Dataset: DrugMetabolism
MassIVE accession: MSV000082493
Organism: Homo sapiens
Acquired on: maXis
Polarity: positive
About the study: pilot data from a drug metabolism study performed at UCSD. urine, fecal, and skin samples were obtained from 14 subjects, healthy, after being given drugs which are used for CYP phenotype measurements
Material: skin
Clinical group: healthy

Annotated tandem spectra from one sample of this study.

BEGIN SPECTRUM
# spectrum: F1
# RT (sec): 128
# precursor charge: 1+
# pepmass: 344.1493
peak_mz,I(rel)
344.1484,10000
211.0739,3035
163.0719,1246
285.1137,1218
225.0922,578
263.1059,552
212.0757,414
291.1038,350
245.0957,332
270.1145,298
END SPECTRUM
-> Composition C19H22NO5+; not identified further.

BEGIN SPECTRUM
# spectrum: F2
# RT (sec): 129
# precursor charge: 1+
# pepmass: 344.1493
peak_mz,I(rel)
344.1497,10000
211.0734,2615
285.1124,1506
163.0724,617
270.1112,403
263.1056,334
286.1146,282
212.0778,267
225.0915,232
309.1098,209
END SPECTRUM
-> Likely formula C19H21NO5 ([M+H]+, ion C19H22NO5+).

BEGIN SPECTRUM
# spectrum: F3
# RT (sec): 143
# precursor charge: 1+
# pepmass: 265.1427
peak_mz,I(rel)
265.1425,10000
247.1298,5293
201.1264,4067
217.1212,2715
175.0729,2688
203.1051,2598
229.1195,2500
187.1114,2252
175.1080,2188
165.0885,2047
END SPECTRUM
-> Composition C15H21O4+; not identified further.

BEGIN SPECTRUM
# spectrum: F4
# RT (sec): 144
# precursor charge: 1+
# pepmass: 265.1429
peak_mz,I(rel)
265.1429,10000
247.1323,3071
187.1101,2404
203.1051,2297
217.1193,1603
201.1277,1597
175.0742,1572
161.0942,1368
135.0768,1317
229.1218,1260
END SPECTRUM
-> Composition C15H21O4+; not identified further.

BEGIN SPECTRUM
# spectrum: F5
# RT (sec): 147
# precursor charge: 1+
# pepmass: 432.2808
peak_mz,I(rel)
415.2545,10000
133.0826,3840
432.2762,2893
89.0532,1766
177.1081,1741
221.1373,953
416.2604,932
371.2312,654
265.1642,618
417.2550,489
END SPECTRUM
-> Composition C18H42NO10+; not identified further. Another ion of the same compound would help confirm this.

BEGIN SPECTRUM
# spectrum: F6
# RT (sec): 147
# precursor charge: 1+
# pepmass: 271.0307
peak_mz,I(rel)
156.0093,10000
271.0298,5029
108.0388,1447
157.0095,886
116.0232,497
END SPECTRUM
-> sulfamethizole, Cc1nnc(NS(=O)(=O)c2ccc(N)cc2)s1; C9H10N4O2S2, [M+H]+. No standard was run. Class: Benzene and substituted derivatives.
Possible structures for C9H10N4O2S2 [M+H]+ (probability): sulfamethizole, Cc1nnc(NS(=O)(=O)c2ccc(N)cc2)s1 92%; not listed 8%

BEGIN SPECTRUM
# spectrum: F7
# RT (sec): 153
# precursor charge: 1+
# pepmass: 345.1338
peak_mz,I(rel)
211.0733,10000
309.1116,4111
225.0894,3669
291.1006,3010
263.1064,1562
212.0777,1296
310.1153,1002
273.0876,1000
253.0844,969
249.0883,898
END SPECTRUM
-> Likely formula C19H20O6 ([M+H]+, ion C19H21O6+).
Possible structures for C19H20O6 [M+H]+ (probability): carpinontriol B, O=C1CCc2ccc(O)c(c2)-c2cc(ccc2O)CC(O)C(O)C1O 13%; Carpinontriol A, O=C1CC(O)C(O)Cc2ccc(O)c(c2)-c2cc(ccc2O)CC1O 11%; O=C1CC(O)Cc2ccc(O)c(c2)-c2cc(ccc2O)CC(O)C1O 4%; not listed 72%

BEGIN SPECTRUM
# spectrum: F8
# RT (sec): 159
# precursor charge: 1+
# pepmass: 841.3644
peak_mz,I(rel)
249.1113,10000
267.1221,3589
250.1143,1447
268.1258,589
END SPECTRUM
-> Composition C44H57O16+; not identified further.
Possible structures for C22H28O8 [2M+H]+ (probability): Lyoniresinol, COc1cc(C2c3c(cc(OC)c(O)c3OC)CC(CO)C2CO)cc(OC)c1O 30%; COc1cc(C2c3c(cc(OC)c(OC)c3O)CC(CO)C2CO)cc(OC)c1O 11%; not listed 59%

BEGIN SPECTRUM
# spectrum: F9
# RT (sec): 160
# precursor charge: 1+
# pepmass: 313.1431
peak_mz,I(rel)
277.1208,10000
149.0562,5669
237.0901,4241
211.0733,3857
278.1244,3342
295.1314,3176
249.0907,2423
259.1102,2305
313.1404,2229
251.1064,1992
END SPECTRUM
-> Composition C19H21O4+; not identified further.

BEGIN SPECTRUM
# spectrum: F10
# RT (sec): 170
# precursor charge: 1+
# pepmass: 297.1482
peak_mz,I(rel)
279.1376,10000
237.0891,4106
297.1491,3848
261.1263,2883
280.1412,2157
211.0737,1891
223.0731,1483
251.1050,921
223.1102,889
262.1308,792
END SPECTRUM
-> Composition C19H21O3+; not identified further.

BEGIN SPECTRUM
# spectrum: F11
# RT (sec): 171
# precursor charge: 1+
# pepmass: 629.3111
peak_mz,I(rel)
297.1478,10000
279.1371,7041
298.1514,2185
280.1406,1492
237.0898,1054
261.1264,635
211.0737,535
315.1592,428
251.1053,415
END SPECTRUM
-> Composition C38H45O8+; not identified further.

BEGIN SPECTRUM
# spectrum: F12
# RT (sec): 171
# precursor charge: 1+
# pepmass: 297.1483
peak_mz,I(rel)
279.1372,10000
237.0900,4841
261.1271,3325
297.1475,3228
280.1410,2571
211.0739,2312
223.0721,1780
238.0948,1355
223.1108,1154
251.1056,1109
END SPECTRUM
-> Likely formula C19H20O3 ([M+H]+, ion C19H21O3+).

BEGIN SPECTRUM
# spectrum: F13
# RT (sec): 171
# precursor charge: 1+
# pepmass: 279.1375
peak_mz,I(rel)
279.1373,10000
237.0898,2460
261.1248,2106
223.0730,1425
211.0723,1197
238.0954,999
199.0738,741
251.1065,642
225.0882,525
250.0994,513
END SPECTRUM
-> Composition C19H19O2+; not identified further.
Possible structures for C19H18O2 [M+H]+ (probability): Oc1ccc2cc1-c1cc(ccc1O)CCC=CC=CC2 10%; not listed 90%

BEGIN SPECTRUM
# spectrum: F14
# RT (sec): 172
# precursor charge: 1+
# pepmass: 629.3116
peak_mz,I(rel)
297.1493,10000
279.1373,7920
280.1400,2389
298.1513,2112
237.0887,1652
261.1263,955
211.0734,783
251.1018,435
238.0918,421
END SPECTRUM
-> Composition C38H45O8+; not identified further.

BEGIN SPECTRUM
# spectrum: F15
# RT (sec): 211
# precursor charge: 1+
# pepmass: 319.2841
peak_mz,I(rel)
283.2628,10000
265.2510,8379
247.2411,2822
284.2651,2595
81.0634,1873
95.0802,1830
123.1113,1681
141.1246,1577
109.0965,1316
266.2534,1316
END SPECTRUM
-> Likely formula C18H38O4 ([M+H]+, ion C18H39O4+).
Possible structures for C18H38O4 [M+H]+ (probability): octadecane-1,9,10,18-tetrol, OCCCCCCCCC(O)C(O)CCCCCCCCO 7%; octadecane-1,1,12,18-tetrol, OCCCCCCC(O)CCCCCCCCCCC(O)O 3%; OCCCCCCC(O)CCCCC(O)CCCCCCO (in silico) 3%; not listed 87%

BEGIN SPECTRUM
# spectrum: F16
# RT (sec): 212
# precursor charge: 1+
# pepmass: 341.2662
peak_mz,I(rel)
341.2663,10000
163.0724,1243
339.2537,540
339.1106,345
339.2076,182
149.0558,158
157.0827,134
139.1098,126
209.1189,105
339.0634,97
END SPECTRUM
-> Likely formula C18H38O4 ([M+Na]+, ion C18H38NaO4+). Another ion of the same compound would help confirm this.

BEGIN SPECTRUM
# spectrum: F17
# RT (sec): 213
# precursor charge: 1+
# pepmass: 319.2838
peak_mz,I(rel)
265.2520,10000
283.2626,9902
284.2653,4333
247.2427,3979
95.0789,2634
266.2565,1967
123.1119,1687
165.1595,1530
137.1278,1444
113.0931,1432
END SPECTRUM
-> Likely formula C18H38O4 ([M+H]+, ion C18H39O4+).
Possible structures for C18H38O4 [M+H]+ (probability): octadecane-1,9,10,18-tetrol, OCCCCCCCCC(O)C(O)CCCCCCCCO 7%; octadecane-1,1,12,18-tetrol, OCCCCCCC(O)CCCCCCCCCCC(O)O 3%; OCCCCCCC(O)CCCCC(O)CCCCCCO (in silico) 3%; not listed 87%

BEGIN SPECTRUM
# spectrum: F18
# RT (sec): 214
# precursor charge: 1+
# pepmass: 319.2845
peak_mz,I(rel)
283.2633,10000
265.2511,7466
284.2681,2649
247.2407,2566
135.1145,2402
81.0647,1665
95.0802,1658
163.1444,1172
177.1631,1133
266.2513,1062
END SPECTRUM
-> Likely formula C18H38O4 ([M+H]+, ion C18H39O4+).
Possible structures for C18H38O4 [M+H]+ (probability): octadecane-1,9,10,18-tetrol, OCCCCCCCCC(O)C(O)CCCCCCCCO 7%; octadecane-1,1,12,18-tetrol, OCCCCCCC(O)CCCCCCCCCCC(O)O 3%; OCCCCCCC(O)CCCCC(O)CCCCCCO (in silico) 3%; not listed 87%

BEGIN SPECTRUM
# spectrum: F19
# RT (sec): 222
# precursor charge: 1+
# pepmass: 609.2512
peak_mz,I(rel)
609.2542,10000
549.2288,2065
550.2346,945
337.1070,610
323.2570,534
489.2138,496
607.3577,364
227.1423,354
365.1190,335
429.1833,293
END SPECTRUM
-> Composition C28H42NaO13+; not identified further.

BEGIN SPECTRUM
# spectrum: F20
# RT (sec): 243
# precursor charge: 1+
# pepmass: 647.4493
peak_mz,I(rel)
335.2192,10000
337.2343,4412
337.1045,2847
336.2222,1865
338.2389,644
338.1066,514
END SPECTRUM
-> Composition C36H64NaO8+; not identified further.
